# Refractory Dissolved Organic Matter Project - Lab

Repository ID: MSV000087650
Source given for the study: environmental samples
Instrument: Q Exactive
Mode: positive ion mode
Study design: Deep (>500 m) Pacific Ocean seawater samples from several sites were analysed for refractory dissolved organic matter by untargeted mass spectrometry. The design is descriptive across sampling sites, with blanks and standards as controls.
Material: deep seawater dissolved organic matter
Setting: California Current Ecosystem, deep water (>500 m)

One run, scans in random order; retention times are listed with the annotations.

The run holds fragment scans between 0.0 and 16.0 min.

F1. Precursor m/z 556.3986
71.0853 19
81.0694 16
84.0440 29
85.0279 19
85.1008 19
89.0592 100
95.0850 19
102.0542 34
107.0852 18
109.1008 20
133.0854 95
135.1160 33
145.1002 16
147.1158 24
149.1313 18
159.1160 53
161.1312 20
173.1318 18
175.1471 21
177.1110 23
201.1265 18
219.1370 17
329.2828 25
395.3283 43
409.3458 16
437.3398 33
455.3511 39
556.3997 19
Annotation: Composition C34H54NO5+; not identified further. tR 11.2 min.
Peak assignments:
m/z 556.3997 C34H54NO5+ (precursor)
m/z 455.3511 C30H47O3+
m/z 437.3398 C30H45O2+
m/z 409.3458 C29H45O+
m/z 395.3283 C28H43O+
m/z 329.2828 C23H37O+
m/z 219.1370 C14H19O2+
m/z 201.1265 C14H17O+
m/z 175.1471 C13H19+
m/z 173.1318 C13H17+
m/z 161.1312 C12H17+
m/z 159.1160 C12H15+
m/z 149.1313 C11H17+
m/z 147.1158 C11H15+
m/z 145.1002 C11H13+
m/z 135.1160 C10H15+
m/z 109.1008 C8H13+
m/z 107.0852 C8H11+
m/z 102.0542 C4H8NO2+
m/z 95.0850 C7H11+
m/z 85.1008 C6H13+
m/z 85.0279 C4H5O2+
m/z 84.0440 C4H6NO+
m/z 81.0694 C6H9+
m/z 71.0853 C5H11+

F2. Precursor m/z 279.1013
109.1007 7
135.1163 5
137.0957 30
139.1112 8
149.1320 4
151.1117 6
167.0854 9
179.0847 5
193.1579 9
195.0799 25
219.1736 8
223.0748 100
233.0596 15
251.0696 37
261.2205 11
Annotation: Composition C18H15O3+; not identified further. tR 9.4 min.
Peak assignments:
m/z 251.0696 C16H11O3+ loss of C2H4
m/z 233.0596 C16H9O2+ loss of C2H6O
m/z 223.0748 C15H11O2+ loss of C3H4O
m/z 195.0799 C14H11O+ loss of C4H4O2
m/z 179.0847 C14H11+
m/z 167.0854 C13H11+

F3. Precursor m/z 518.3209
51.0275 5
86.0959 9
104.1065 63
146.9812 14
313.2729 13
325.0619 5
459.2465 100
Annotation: Lipid LPC 16:0 (C24H50NO7P, [M+Na]+), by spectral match. Branching and the place of the chain on the backbone are not determined. tR 9.4 min.
Peak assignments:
m/z 459.2465 C21H41NaO7P+ loss of C3H9N
m/z 313.2729 C19H37O3+
m/z 146.9812 C2H5NaO4P+
m/z 104.1065 C5H14NO+
m/z 86.0959 C5H12N+

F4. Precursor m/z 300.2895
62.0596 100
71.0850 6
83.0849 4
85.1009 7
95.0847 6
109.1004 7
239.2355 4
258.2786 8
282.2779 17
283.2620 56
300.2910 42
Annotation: Palmitoylethanolamide, C18H37NO2, [M+H]+, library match (level 2). SMILES CCCCCCCCCCCCCCCC(=O)NCCO Chain isomers are possible. tR 10.4 min.
Peak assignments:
m/z 300.2910 C18H38NO2+ (precursor)
m/z 283.2620 C18H35O2+ loss of NH3
m/z 282.2779 C18H36NO+ loss of H2O
m/z 109.1004 C8H13+
m/z 95.0847 C7H11+
m/z 85.1009 C6H13+
m/z 83.0849 C6H11+
m/z 71.0850 C5H11+
m/z 62.0596 C2H8NO+

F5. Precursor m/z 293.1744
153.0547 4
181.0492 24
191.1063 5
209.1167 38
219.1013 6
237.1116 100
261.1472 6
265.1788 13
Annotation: Likely formula C17H24O4 ([M+H]+, ion C17H25O4+). tR 9.1 min.
Peak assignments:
m/z 265.1788 C16H25O3+ loss of CO
m/z 261.1472 C16H21O3+ loss of CH4O
m/z 237.1116 C13H17O4+ loss of C4H8
m/z 219.1013 C13H15O3+ loss of C4H10O
m/z 209.1167 C12H17O3+ loss of C5H8O
m/z 191.1063 C12H15O2+
m/z 181.0492 C9H9O4+
m/z 153.0547 C8H9O3+

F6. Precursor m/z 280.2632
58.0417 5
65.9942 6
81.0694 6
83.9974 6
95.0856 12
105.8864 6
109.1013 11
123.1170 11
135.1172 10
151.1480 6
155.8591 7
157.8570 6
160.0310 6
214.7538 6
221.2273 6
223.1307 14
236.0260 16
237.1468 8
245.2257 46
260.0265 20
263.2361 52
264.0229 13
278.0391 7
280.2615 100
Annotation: Composition C18H34NO+; not identified further. tR 10.9 min.
Peak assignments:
m/z 280.2615 C18H34NO+ (precursor)
m/z 263.2361 C18H31O+ loss of NH3
m/z 245.2257 C18H29+ loss of H2O + NH3
m/z 151.1480 C11H19+
m/z 135.1172 C10H15+
m/z 123.1170 C9H15+
m/z 109.1013 C8H13+
m/z 95.0856 C7H11+
m/z 81.0694 C6H9+

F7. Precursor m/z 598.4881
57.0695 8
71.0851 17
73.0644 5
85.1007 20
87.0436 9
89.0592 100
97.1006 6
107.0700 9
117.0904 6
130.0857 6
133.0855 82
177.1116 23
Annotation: Composition C31H68NO9+; not identified further. Class: Organooxygen compounds. tR 11.1 min.
Peak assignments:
m/z 117.0904 C6H13O2+
m/z 107.0700 C4H11O3+
m/z 97.1006 C7H13+
m/z 87.0436 C4H7O2+
m/z 85.1007 C6H13+
m/z 73.0644 C4H9O+
m/z 71.0851 C5H11+
m/z 57.0695 C4H9+

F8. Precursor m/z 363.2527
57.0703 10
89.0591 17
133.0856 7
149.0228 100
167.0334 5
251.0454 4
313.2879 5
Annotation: Likely formula C22H34O4 ([M+H]+, ion C22H35O4+). tR 11.1 min.
Ranked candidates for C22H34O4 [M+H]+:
Diisoheptyl phthalate, CC(C)CCCCOC(=O)c1ccccc1C(=O)OCCCCC(C)C (0.20)
Diheptyl phthalate, CCCCCCCOC(=O)c1ccccc1C(=O)OCCCCCCC (0.20)
bis(2,4-dimethylpentan-3-yl) benzene-1,2-dicarboxylate, CC(C)C(OC(=O)c1ccccc1C(=O)OC(C(C)C)C(C)C)C(C)C (0.05)
not listed (0.55)
Peak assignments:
m/z 167.0334 C8H7O4+
m/z 149.0228 C8H5O3+
m/z 57.0703 C4H9+

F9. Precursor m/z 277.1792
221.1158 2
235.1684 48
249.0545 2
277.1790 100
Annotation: Composition C17H25O3+; not identified further. tR 9.7 min.
Peak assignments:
m/z 277.1790 C17H25O3+ (precursor)
m/z 235.1684 C15H23O2+ loss of C2H2O
m/z 221.1158 C13H17O3+ loss of C4H8

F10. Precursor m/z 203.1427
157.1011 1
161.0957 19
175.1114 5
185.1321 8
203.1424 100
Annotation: Composition C14H19O+; not identified further. tR 9.6 min.
Peak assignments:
m/z 203.1424 C14H19O+ (precursor)
m/z 185.1321 C14H17+ loss of H2O
m/z 175.1114 C12H15O+ loss of C2H4
m/z 161.0957 C11H13O+ loss of C3H6
m/z 157.1011 C12H13+ loss of C2H6O
